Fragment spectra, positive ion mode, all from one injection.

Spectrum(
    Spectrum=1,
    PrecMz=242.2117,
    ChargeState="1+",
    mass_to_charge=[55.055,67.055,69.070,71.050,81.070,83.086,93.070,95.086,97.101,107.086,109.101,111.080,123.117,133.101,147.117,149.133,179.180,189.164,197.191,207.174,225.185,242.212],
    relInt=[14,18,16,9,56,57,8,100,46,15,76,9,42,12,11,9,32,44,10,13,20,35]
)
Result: Ion formula C14H28NO2+; adduct and structure open. (p = 0.99). It comes off at 10.2 min.
Peak formulas, by exact mass: 55.055 = C4H7+ (C10H21NO2 lost); 67.055 = C5H7+ (C9H21NO2 lost); 69.070 = C5H9+ (C9H19NO2 lost); 71.050 = C4H7O+ (C10H21NO lost); 81.070 = C6H9+ (C8H19NO2 lost); 83.086 = C6H11+ (C8H17NO2 lost); 93.070 = C7H9+ (C7H19NO2 lost); 95.086 = C7H11+ (C7H17NO2 lost); 97.101 = C7H13+ (C7H15NO2 lost); 107.086 = C8H11+ (C6H17NO2 lost); 109.101 = C8H13+ (C6H15NO2 lost); 111.080 = C7H11O+ (C7H17NO lost); 123.117 = C9H15+ (C5H13NO2 lost); 133.101 = C10H13+ (C4H15NO2 lost); 147.117 = C11H15+ (C3H13NO2 lost); 149.133 = C11H17+ (C3H11NO2 lost); 179.180 = C13H23+ (CH5NO2 lost); 189.164 = C14H21+ (2 H2O + NH3 lost); 197.191 = C13H25O+ (CH3NO lost); 207.174 = C14H23O+ (H2O + NH3 lost); 225.185 = C14H25O2+ (NH3 lost); 242.212 = C14H28NO2+ precursor

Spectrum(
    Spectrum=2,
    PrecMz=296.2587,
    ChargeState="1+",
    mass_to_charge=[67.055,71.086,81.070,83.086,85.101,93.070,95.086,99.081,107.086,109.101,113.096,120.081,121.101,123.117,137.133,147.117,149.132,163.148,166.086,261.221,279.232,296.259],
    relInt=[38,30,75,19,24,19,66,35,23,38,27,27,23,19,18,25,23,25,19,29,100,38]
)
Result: Ion formula C18H34NO2+; adduct and structure open. (p = 1.00). It comes off at 10.4 min.
Peak formulas, by exact mass: 67.055 = C5H7+; 71.086 = C5H11+; 81.070 = C6H9+; 83.086 = C6H11+; 85.101 = C6H13+; 93.070 = C7H9+; 95.086 = C7H11+; 99.081 = C6H11O+ (C12H23NO lost); 107.086 = C8H11+ (C10H23NO2 lost); 109.101 = C8H13+ (C10H21NO2 lost); 113.096 = C7H13O+ (C11H21NO lost); 121.101 = C9H13+ (C9H21NO2 lost); 123.117 = C9H15+ (C9H19NO2 lost); 137.133 = C10H17+ (C8H17NO2 lost); 147.117 = C11H15+ (C7H19NO2 lost); 149.132 = C11H17+ (C7H17NO2 lost); 163.148 = C12H19+ (C6H15NO2 lost); 261.221 = C18H29O+ (H2O + NH3 lost); 279.232 = C18H31O2+ (NH3 lost); 296.259 = C18H34NO2+ precursor

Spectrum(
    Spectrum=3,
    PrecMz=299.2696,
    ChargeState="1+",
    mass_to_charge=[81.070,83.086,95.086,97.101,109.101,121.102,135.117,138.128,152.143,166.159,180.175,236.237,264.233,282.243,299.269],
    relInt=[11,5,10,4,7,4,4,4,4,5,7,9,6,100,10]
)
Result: Ion formula C17H35N2O2+; adduct and structure open. (p = 0.99). It comes off at 10.7 min.
Peak formulas, by exact mass: 81.070 = C6H9+; 83.086 = C6H11+; 95.086 = C7H11+; 97.101 = C7H13+; 109.101 = C8H13+ (C9H22N2O2 lost); 121.102 = C9H13+ (C8H22N2O2 lost); 135.117 = C10H15+ (C7H20N2O2 lost); 138.128 = C9H16N+ (C8H19NO2 lost); 152.143 = C10H18N+ (C7H17NO2 lost); 166.159 = C11H20N+ (C6H15NO2 lost); 180.175 = C12H22N+ (C5H13NO2 lost); 236.237 = C16H30N+ (CH5NO2 lost); 264.233 = C17H30NO+ (H2O + NH3 lost); 282.243 = C17H32NO2+ (NH3 lost); 299.269 = C17H35N2O2+ precursor

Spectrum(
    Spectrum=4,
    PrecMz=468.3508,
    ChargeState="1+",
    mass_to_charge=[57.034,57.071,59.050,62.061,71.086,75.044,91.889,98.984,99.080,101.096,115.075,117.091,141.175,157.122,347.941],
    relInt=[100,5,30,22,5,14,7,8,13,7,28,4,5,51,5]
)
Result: Ion formula C23H50NO8+; adduct and structure open. Likely class: Organooxygen compounds. (p = 0.92). It comes off at 10.7 min.
Peak formulas, by exact mass: 57.034 = C3H5O+; 57.071 = C4H9+; 59.050 = C3H7O+; 71.086 = C5H11+; 75.044 = C3H7O2+; 99.080 = C6H11O+; 101.096 = C6H13O+; 115.075 = C6H11O2+; 117.091 = C6H13O2+; 157.122 = C9H17O2+

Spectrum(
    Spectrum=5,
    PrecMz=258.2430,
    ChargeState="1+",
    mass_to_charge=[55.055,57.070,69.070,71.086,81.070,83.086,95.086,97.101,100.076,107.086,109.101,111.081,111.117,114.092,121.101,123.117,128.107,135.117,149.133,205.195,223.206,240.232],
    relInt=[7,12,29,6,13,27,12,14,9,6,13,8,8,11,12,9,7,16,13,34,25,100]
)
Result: Ion formula C15H32NO2+; adduct and structure open. (p = 1.00). It comes off at 10.7 min.
Peak formulas, by exact mass: 55.055 = C4H7+; 57.070 = C4H9+; 69.070 = C5H9+ (C10H23NO2 lost); 71.086 = C5H11+ (C10H21NO2 lost); 81.070 = C6H9+ (C9H23NO2 lost); 83.086 = C6H11+ (C9H21NO2 lost); 95.086 = C7H11+ (C8H21NO2 lost); 97.101 = C7H13+ (C8H19NO2 lost); 100.076 = C5H10NO+ (C10H22O lost); 107.086 = C8H11+ (C7H21NO2 lost); 109.101 = C8H13+ (C7H19NO2 lost); 111.081 = C7H11O+ (C8H21NO lost); 111.117 = C8H15+ (C7H17NO2 lost); 114.092 = C6H12NO+ (C9H20O lost); 121.101 = C9H13+ (C6H19NO2 lost); 123.117 = C9H15+ (C6H17NO2 lost); 128.107 = C7H14NO+ (C8H18O lost); 135.117 = C10H15+ (C5H17NO2 lost); 205.195 = C15H25+ (2 H2O + NH3 lost); 223.206 = C15H27O+ (H2O + NH3 lost); 240.232 = C15H30NO+ (H2O lost)

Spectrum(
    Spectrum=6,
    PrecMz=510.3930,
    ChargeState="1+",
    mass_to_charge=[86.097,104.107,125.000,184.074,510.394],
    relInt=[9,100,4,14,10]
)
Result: LPC O-18:0, C26H56NO6P, [M+H]+ (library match). Compound class: ether lysophosphatidylcholine. It comes off at 10.7 min.
Peak formulas, by exact mass: 86.097 = C5H12N+; 104.107 = C5H14NO+; 125.000 = C2H6O4P+; 184.074 = C5H15NO4P+; 510.394 = C26H57NO6P+ precursor

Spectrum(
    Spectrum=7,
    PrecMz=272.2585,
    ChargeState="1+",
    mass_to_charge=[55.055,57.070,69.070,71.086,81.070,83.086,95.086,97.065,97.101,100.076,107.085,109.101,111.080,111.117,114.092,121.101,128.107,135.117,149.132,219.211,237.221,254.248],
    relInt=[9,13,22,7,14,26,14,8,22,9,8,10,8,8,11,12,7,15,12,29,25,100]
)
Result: Ion formula C16H34NO2+; adduct and structure open. (p = 1.00). It comes off at 11.1 min.
Peak formulas, by exact mass: 55.055 = C4H7+; 57.070 = C4H9+; 69.070 = C5H9+; 71.086 = C5H11+; 81.070 = C6H9+ (C10H25NO2 lost); 83.086 = C6H11+ (C10H23NO2 lost); 95.086 = C7H11+ (C9H23NO2 lost); 97.065 = C6H9O+ (C10H25NO lost); 97.101 = C7H13+ (C9H21NO2 lost); 100.076 = C5H10NO+ (C11H24O lost); 107.085 = C8H11+ (C8H23NO2 lost); 109.101 = C8H13+ (C8H21NO2 lost); 111.080 = C7H11O+ (C9H23NO lost); 111.117 = C8H15+ (C8H19NO2 lost); 114.092 = C6H12NO+ (C10H22O lost); 121.101 = C9H13+ (C7H21NO2 lost); 128.107 = C7H14NO+ (C9H20O lost); 135.117 = C10H15+ (C6H19NO2 lost); 149.132 = C11H17+ (C5H17NO2 lost); 219.211 = C16H27+ (2 H2O + NH3 lost); 237.221 = C16H29O+ (H2O + NH3 lost); 254.248 = C16H32NO+ (H2O lost)

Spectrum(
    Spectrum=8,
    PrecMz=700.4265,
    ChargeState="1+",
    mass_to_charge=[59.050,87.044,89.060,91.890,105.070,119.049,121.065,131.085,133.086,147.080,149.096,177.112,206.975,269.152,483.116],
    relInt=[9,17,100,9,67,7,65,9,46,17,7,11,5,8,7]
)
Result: Likely formula C36H58O12 ([M+NH4]+, ion C36H62NO12+). (p = 0.94). It comes off at 11.2 min.
Peak formulas, by exact mass: 59.050 = C3H7O+; 87.044 = C4H7O2+; 89.060 = C4H9O2+; 105.070 = C8H9+; 119.049 = C8H7O+; 121.065 = C8H9O+; 131.085 = C10H11+; 133.086 = C6H13O3+; 147.080 = C10H11O+; 149.096 = C10H13O+; 177.112 = C8H17O4+

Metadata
Species: Bacteroides thetaiotaomicron
Acquired on: Q Exactive
Time: 0 h
Medium: PSB
Method: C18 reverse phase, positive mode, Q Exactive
Strain: VPI-5482
Extract: C18 SPE, methanol-water (1:1)
Treatment: Buns extract
Study: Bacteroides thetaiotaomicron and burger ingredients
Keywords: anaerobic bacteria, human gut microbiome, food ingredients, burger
